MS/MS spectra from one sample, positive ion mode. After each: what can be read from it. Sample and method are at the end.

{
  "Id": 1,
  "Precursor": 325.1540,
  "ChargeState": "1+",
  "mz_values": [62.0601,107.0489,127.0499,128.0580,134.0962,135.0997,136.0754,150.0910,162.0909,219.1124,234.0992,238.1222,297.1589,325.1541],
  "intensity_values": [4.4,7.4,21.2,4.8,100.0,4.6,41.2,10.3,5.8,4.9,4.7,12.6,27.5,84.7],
  "ion": ["C2H8NO+","C7H7O+","C5H7N2O2+","","C9H12N+","","C8H10NO+","C9H12NO+","C10H12NO+","C12H15N2O2+","","C16H16NO+ (C3H5NO2 lost)","C18H21N2O2+ (CO lost)","precursor"]
}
Likely formula C19H20N2O3 ([M+H]+, ion C19H21N2O3+). Class: Carboxylic acids and derivatives. Confidence 1.00. Retention time: 3.7 min.
Possible structures for C19H20N2O3 [M+H]+ (probability): Cyclo(Phenylalanyl-N-methyltyrosyl), CN1C(=O)C(Cc2ccccc2)NC(=O)C1Cc1ccc(O)cc1 7%; CN1C(=O)C(Cc2ccc(O)cc2)NC(=O)C1Cc1ccccc1 (in silico) 3%; none of these 90%

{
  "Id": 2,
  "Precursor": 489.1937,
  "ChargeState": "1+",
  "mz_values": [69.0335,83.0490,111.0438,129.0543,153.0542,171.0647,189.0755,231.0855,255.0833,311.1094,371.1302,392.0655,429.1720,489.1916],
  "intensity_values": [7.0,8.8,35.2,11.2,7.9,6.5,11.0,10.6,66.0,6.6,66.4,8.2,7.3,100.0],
  "ion": ["C4H5O+","C5H7O+","C6H7O2+","C6H9O3+","C8H9O3+","C8H11O4+","C8H13O5+","C10H15O6+","C10H16NaO6+","C13H20NaO7+","C15H24NaO9+","","C18H30NaO10+ (C2H4O2 lost)","precursor"]
}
Likely formula C20H34O12 ([M+Na]+, ion C20H34NaO12+). Confidence 0.98. Retention time: 3.7 min.

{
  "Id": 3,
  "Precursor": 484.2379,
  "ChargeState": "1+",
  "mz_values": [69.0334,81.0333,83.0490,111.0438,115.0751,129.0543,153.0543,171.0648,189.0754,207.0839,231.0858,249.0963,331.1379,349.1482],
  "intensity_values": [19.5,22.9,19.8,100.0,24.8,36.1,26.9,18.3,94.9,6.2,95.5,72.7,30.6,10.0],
  "ion": ["C4H5O+","C5H5O+","C5H7O+","C6H7O2+","C6H11O2+","C6H9O3+","C8H9O3+","C8H11O4+","C8H13O5+","","C10H15O6+","C10H17O7+","","C15H25O9+"]
}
Likely formula C20H34O12 ([M+NH4]+, ion C20H38NO12+). Confidence 1.00. Retention time: 3.7 min.

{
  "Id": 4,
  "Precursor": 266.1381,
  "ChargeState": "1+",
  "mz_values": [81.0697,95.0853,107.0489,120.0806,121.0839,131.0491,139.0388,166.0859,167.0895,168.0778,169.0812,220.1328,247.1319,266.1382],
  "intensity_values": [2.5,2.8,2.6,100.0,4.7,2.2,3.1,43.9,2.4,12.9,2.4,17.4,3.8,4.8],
  "ion": ["","","","C8H10N+","","","","C9H12NO2+","","C9H12O3+•","","C13H18NO2+ (CH2O2 lost)","","precursor"]
}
The ion is C14H20NO4+. Class: Carboxylic acids and derivatives. Confidence 1.00. Retention time: 3.7 min.

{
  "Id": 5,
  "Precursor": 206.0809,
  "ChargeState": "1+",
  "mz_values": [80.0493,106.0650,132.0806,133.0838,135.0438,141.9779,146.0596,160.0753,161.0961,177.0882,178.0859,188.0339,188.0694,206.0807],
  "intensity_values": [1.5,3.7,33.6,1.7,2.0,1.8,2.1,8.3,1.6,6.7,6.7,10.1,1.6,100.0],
  "ion": ["C5H6N+","C7H8N+","C9H10N+ (C2H2O3 lost)","","C8H7O2+ (C3H5NO lost)","","C9H8NO+ (C2H4O2 lost)","C10H10NO+ (CH2O2 lost)","","","C10H12NO2+ (CO lost)","","C11H10NO2+ (H2O lost)","precursor"]
}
The ion is C11H12NO3+. Confidence 0.99. Retention time: 3.8 min.

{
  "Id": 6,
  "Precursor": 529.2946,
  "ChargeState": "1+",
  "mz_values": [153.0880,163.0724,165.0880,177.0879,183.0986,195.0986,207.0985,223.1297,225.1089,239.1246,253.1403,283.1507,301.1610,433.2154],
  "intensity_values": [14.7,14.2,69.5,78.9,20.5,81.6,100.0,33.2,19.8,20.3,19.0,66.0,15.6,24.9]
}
Unassigned. Retention time: 3.8 min.

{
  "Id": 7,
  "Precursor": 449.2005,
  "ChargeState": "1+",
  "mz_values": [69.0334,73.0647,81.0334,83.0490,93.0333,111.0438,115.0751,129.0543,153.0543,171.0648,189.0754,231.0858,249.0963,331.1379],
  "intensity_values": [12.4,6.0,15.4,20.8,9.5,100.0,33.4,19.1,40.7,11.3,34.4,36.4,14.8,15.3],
  "ion": ["C4H5O+","C4H9O+","C5H5O+","C5H7O+","C6H5O+","C6H7O2+","C6H11O2+","C6H9O3+","C8H9O3+","C8H11O4+","C8H13O5+","C10H15O6+","C10H17O7+","C15H23O8+"]
}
Likely formula C20H32O11 ([M+H]+, ion C20H33O11+). Confidence 0.98. Retention time: 3.9 min.

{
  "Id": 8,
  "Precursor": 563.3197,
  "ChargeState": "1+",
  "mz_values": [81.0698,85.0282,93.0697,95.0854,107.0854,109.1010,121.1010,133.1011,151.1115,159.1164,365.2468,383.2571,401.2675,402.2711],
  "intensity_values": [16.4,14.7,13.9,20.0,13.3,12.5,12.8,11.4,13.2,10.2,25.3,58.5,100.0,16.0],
  "ion": ["C6H9+","C4H5O2+","C7H9+","C7H11+","C8H11+","C8H13+","","C10H13+","C10H15O+","C12H15+","C25H33O2+","C25H35O3+","C25H37O4+",""]
}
Likely formula C31H46O9 ([M+H]+, ion C31H47O9+). Confidence 0.94. Retention time: 3.9 min.

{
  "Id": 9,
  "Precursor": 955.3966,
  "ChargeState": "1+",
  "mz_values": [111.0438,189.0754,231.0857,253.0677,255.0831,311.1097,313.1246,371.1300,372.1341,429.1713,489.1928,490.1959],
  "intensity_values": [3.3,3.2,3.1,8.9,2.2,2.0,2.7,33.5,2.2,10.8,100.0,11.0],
  "ion": ["","","","C10H14NaO6+","","","","C15H24NaO9+","","C18H30NaO10+","C20H34NaO12+",""]
}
Likely formula C20H34O12 ([2M+Na]+, ion C40H68NaO24+). Another ion of the same compound would help confirm this. Confidence 0.91. Retention time: 3.9 min.

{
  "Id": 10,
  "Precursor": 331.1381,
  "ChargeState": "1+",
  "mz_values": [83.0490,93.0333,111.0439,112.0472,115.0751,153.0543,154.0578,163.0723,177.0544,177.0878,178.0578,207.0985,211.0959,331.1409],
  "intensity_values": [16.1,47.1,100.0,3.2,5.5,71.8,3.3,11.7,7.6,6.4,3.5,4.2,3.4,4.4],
  "ion": ["C5H7O+","C6H5O+","C6H7O2+","","C6H11O2+","C8H9O3+","","","C10H9O3+","","","","","precursor"]
}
Likely formula C15H22O8 ([M+H]+, ion C15H23O8+). Confidence 0.90. Retention time: 3.9 min.
Possible structures for C15H22O8 [M+H]+ (probability): C=CCOC1CC(OC(C)=O)C(OC(C)=O)C(COC(C)=O)O1 4%; CC(=O)OC1CC2OC(C)(C)OC2C(OC(C)=O)C1OC(C)=O 4%; COC(=O)C1CC(OC(C)=O)C2OC(C)(C)OC2C1OC(C)=O 3%; none of these 89%

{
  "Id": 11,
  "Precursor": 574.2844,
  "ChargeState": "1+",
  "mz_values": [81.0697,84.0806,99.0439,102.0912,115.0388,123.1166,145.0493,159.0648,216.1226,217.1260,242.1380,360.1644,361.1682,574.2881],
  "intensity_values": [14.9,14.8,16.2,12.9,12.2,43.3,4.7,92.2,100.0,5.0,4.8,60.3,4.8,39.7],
  "ion": ["C6H9+","C5H10N+","C5H7O2+","C5H12NO+","C5H7O3+","C9H15+","C6H9O4+","C7H11O4+","C10H18NO4+","","C12H20NO4+","C16H26NO8+","","precursor"]
}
Best ion formula, uncertain: C27H44NO12+. Confidence 0.78. Retention time: 4.0 min.

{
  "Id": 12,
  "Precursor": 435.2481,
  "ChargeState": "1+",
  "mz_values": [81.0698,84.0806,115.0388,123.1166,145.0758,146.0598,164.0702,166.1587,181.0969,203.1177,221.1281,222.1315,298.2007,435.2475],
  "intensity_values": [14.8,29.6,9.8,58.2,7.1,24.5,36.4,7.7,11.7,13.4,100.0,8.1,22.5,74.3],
  "ion": ["C6H9+","C5H10N+","C5H7O3+","C9H15+","C9H9N2+","C9H8NO+","C9H10NO2+","C11H20N+","C9H13N2O2+","C12H15N2O+","C12H17N2O2+","","C16H28NO4+","precursor"]
}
Likely formula C23H34N2O6 ([M+H]+, ion C23H35N2O6+). Class: Benzene and substituted derivatives. Confidence 0.98. Retention time: 4.0 min.

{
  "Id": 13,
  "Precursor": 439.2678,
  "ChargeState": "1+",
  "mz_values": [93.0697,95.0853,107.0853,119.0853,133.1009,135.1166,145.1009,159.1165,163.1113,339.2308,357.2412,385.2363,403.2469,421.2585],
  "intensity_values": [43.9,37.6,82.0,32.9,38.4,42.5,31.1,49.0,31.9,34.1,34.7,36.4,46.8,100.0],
  "ion": ["C7H9+","C7H11+","C8H11+","C9H11+","C10H13+","C10H15+","C11H13+","C12H15+","C11H15O+","C23H31O2+","C23H33O3+ (CH6O4 lost)","C24H33O4+ (3 H2O lost)","C24H35O5+ (2 H2O lost)","C24H37O6+ (H2O lost)"]
}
The ion is C24H39O7+. Confidence 0.98. Retention time: 4.0 min.

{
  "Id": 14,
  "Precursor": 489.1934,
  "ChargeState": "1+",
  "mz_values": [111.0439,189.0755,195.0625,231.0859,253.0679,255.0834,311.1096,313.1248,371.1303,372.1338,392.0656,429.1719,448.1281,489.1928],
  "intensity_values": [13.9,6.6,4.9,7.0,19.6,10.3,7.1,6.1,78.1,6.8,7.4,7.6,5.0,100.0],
  "ion": ["C6H7O2+","C8H13O5+","C8H12NaO4+","C10H15O6+","C10H14NaO6+","C10H16NaO6+","C13H20NaO7+","C13H22NaO7+","C15H24NaO9+","","","C18H30NaO10+ (C2H4O2 lost)","","precursor"]
}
Likely formula C20H34O12 ([M+Na]+, ion C20H34NaO12+). Confidence 0.99. Retention time: 4.0 min.

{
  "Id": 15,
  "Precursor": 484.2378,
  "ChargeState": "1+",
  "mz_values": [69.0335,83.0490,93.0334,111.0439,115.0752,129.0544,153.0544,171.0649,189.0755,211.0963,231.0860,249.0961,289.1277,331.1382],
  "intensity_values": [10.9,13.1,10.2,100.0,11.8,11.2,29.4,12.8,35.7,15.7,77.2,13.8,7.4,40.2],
  "ion": ["C4H5O+","C5H7O+","C6H5O+","C6H7O2+","C6H11O2+","C6H9O3+","C8H9O3+","C8H11O4+","C8H13O5+","C11H15O4+","C10H15O6+","C10H17O7+","C13H21O7+",""]
}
Likely formula C20H34O12 ([M+NH4]+, ion C20H38NO12+). Confidence 1.00. Retention time: 4.1 min.

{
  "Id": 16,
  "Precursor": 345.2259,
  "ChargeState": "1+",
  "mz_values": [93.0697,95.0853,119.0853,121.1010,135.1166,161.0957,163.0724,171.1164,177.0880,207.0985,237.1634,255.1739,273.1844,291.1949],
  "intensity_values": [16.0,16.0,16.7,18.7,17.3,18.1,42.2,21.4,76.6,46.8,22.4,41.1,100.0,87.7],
  "ion": ["C7H9+","C7H11+","C9H11+","","C10H15+","C11H13O+","","C13H15+","","","","C18H23O+ (H10O5 lost)","C18H25O2+ (H8O4 lost)","C18H27O3+ (3 H2O lost)"]
}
The ion is C18H33O6+. Another ion of the same compound would help confirm this. Confidence 0.93. Retention time: 4.2 min.

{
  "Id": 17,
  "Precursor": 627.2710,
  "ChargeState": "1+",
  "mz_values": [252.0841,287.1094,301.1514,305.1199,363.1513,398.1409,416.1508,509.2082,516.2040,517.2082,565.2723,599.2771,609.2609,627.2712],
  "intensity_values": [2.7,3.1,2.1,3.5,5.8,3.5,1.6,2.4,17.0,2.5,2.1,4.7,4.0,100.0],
  "ion": ["C10H12N4O4+•","","","","C19H21F2N2O3+","","","","","","C30H35F2N6O3+ (CH2O3 lost)","C30H37F2N6O5+ (CO lost)","C31H35F2N6O5+ (H2O lost)","precursor"]
}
Formula C31H36F2N6O6 ([M+H]+), rings plus double bonds: 16. No structure assigned. Retention time: 4.2 min.

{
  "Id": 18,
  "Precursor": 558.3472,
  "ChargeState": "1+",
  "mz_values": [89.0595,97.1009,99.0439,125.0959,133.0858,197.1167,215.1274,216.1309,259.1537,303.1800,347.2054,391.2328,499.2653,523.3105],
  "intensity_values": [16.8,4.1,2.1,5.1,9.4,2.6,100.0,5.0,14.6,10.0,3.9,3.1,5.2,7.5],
  "ion": ["C4H9O2+","C7H13+","","C8H13O+","C6H13O3+","","C11H19O4+","","C13H23O5+","C15H27O6+","","","","C25H47O11+ (H2O + NH3 lost)"]
}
Likely formula C25H48O12 ([M+NH4]+, ion C25H52NO12+). Confidence 1.00. Retention time: 4.3 min.
Possible structures for C25H48O12 [M+NH4]+ (probability): O=C(O)CCCCCCCC(=O)OCCOCCOCCOCCOCCOCCOCCOCCO (in silico) 13%; O=C(CCCCCCCC(=O)OCCOCCOCCOCCO)OCCOCCOCCOCCO (in silico) 9%; none of these 78%

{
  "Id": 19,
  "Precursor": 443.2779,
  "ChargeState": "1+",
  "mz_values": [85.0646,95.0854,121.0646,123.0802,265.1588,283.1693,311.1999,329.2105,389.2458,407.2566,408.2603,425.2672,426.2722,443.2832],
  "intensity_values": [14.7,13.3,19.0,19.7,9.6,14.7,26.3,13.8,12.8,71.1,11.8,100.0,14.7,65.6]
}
No annotation. Retention time: 4.3 min.

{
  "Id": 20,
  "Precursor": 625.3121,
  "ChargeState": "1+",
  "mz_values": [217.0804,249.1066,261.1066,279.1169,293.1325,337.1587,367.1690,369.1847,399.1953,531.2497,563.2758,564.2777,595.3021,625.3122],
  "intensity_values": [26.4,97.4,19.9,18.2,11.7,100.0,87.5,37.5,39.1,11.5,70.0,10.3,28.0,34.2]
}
No annotation. Retention time: 4.3 min.

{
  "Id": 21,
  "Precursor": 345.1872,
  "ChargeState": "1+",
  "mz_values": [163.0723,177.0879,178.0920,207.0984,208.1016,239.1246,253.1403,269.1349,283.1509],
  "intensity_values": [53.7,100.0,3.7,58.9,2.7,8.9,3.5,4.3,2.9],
  "ion": ["C6H7N6+","C7H9N6+","","","","C9H15N6O2+","","C10H17N6O3+ (C3H8O2 lost)",""]
}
The ion is C13H25N6O5+. Another ion of the same compound would help confirm this. Confidence 0.91. Retention time: 4.4 min.

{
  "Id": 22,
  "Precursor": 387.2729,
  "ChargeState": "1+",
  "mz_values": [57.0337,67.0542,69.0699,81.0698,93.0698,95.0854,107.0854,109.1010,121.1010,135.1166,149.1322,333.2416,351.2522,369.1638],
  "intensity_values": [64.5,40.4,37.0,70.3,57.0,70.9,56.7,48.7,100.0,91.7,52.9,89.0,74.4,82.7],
  "ion": ["C3H5O+","C5H7+","C5H9+","C6H9+","C7H9+","C7H11+","C8H11+","C8H13+","","C10H15+","C11H17+","C21H33O3+ (3 H2O lost)","C21H35O4+ (2 H2O lost)",""]
}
Likely formula C21H38O6 ([M+H]+, ion C21H39O6+). Confidence 0.85. Retention time: 4.4 min.

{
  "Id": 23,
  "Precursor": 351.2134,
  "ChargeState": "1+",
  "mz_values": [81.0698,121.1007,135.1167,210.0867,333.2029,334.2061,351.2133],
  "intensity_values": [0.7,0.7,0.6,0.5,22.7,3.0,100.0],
  "ion": ["","","","","C18H30NaO4+ (H2O lost)","","precursor"]
}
Likely formula C18H32O5 ([M+Na]+, ion C18H32NaO5+). Confidence 0.98. Retention time: 4.4 min.

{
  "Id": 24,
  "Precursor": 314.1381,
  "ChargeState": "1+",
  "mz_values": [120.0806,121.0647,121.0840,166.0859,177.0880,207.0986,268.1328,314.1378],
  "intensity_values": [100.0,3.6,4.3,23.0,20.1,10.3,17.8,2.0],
  "ion": ["C8H10N+","","","C9H12NO2+","","","C17H18NO2+ (CH2O2 lost)","precursor"]
}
Likely formula C18H19NO4 ([M+H]+, ion C18H20NO4+). Class: Carboxylic acids and derivatives. Confidence 0.95. Retention time: 4.4 min.
Possible structures for C18H19NO4 [M+H]+ (probability): O=C(NC(Cc1ccccc1)C(=O)O)C(O)Cc1ccccc1 (in silico) 14%; O=C(O)C(Cc1ccccc1)NC1OC(=O)C2C3C=CC(C3)C12 5%; none of these 81%

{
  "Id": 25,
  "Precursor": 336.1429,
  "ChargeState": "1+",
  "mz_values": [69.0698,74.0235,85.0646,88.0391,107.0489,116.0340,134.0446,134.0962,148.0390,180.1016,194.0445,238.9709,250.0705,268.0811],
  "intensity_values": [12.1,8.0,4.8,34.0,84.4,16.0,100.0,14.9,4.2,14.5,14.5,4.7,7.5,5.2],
  "ion": ["C5H9+","C2H4NO2+","C5H9O+","C3H6NO2+","C7H7O+","C4H6NO3+","C4H8NO4+","C9H12N+","C8H6NO2+","C10H14NO2+","C9H8NO4+","","C12H12NO5+ (C5H10O lost)","C12H14NO6+ (C5H8 lost)"]
}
Likely formula C17H21NO6 ([M+H]+, ion C17H22NO6+). Class: Carboxylic acids and derivatives. Confidence 0.96. Retention time: 4.4 min.
Possible structures for C17H21NO6 [M+H]+ (probability): CC(C)=CCOc1ccc(CC(=O)NC(CC(=O)O)C(=O)O)cc1 (in silico) 12%; none of these 88%

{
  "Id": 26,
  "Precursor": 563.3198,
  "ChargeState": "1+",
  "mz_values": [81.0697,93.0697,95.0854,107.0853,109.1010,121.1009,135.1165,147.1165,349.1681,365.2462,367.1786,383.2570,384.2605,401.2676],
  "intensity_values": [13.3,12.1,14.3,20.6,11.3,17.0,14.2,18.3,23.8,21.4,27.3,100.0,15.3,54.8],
  "ion": ["C6H9+","C7H9+","C7H11+","C8H11+","C8H13+","","C10H15+","C11H15+","","C25H33O2+","","C25H35O3+","","C25H37O4+"]
}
Likely formula C31H46O9 ([M+H]+, ion C31H47O9+). Confidence 0.92. Retention time: 4.4 min.

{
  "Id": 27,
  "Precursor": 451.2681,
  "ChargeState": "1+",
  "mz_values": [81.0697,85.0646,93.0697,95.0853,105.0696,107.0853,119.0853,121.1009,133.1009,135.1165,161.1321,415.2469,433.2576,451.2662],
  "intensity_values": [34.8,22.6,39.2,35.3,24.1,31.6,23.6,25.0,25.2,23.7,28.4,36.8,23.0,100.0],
  "ion": ["C6H9+","C5H9O+","C7H9+","C7H11+","C8H9+","C8H11+","C9H11+","","C10H13+","C10H15+","C12H17+","C25H35O5+ (2 H2O lost)","C25H37O6+ (H2O lost)","precursor"]
}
Likely formula C25H38O7 ([M+H]+, ion C25H39O7+). Confidence 0.75. Retention time: 4.5 min.

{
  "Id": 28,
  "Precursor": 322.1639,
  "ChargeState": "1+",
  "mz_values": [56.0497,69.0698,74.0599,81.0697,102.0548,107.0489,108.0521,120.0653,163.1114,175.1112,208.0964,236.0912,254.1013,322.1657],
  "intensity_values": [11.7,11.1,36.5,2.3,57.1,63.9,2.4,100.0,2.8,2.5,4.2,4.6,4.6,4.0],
  "ion": ["C3H6N+","C5H9+","C3H8NO+","","C4H8NO2+","C7H7O+","","C4H10NO3+","","","C11H14NO3+","C12H14NO4+ (C5H10O lost)","C12H16NO5+ (C5H8 lost)","precursor"]
}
Likely formula C17H23NO5 ([M+H]+, ion C17H24NO5+). Class: Carboxylic acids and derivatives. Confidence 0.99. Retention time: 4.5 min.
Possible structures for C17H23NO5 [M+H]+ (probability): CC(C)=CCOc1ccc(CC(=O)NC(C(=O)O)C(C)O)cc1 (in silico) 21%; none of these 79%

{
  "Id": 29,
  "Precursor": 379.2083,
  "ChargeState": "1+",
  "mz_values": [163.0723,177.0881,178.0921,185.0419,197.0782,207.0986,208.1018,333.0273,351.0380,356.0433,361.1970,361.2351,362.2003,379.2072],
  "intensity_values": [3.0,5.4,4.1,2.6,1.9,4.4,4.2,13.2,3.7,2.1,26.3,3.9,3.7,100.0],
  "ion": ["C8H12NaO2+","C9H14NaO2+","","C6H10NaO5+","C8H14NaO4+","C10H16NaO3+","","","","","C19H30NaO5+ (H2O lost)","","","precursor"]
}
The ion is C19H32NaO6+. Another ion of the same compound would help confirm this. Confidence 0.92. Retention time: 4.5 min.

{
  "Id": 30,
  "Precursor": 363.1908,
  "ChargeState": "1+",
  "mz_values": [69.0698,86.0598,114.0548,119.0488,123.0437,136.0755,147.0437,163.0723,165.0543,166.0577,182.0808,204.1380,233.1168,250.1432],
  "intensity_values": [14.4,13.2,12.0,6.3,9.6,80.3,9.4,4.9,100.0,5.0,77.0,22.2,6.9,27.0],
  "ion": ["C5H9+","C4H8NO+","C5H8NO2+","C8H7O+","C7H7O2+","C8H10NO+","C9H7O2+","","C9H9O3+","","C9H12NO3+","C13H18NO+","C14H17O3+","C14H20NO3+"]
}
Likely formula C19H26N2O5 ([M+H]+, ion C19H27N2O5+). Confidence 0.99. Retention time: 4.5 min.
Possible structures for C19H26N2O5 [M+H]+ (probability): CC(=O)NC(C)C(=O)NC(Cc1ccc(OCC=C(C)C)cc1)C(=O)O (in silico) 21%; none of these 79%

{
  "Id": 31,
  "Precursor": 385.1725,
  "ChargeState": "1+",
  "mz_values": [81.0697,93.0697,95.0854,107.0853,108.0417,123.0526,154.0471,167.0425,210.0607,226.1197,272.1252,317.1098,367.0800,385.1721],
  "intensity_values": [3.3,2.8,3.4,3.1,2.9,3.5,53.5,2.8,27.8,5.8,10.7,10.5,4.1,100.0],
  "ion": ["C6H9+","C7H9+","C7H11+","C8H11+","C4H7NNaO+","C4H8N2NaO+","C5H9NNaO3+","C5H8N2NaO3+","","C13H17NNaO+","C14H19NNaO3+","C14H18N2NaO5+ (C5H8 lost)","","precursor"]
}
Likely formula C19H26N2O5 ([M+Na]+, ion C19H26N2NaO5+). Class: Carboxylic acids and derivatives. Confidence 0.97. Retention time: 4.5 min.

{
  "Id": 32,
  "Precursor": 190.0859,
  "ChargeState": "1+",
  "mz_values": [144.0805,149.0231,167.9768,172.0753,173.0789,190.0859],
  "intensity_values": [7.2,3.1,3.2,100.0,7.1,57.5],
  "ion": ["C10H10N+ (CH2O2 lost)","","","C11H10NO+ (H2O lost)","","precursor"]
}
The ion is C11H12NO2+. Confidence 1.00. Retention time: 4.6 min.

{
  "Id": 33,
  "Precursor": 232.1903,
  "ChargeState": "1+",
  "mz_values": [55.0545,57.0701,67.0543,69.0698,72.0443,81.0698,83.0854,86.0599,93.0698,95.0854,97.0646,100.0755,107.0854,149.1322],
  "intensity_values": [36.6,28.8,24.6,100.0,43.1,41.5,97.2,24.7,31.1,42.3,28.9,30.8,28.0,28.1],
  "ion": ["C4H7+","C4H9+","C5H7+","C5H9+","C3H6NO+","C6H9+","C6H11+","C4H8NO+","C7H9+","C7H11+","C6H9O+","C5H10NO+","C8H11+","C11H17+ (CH9NO3 lost)"]
}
The ion is C12H26NO3+. Confidence 0.91. Retention time: 4.6 min.

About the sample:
Sample origin: Alternaria
Acquired on: Q Exactive
Method: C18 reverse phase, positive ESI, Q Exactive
Material: fungal culture extract
Time: 3 weeks
Extract: ethyl acetate
Dataset: Chemical and Genetic Fungal Diversity
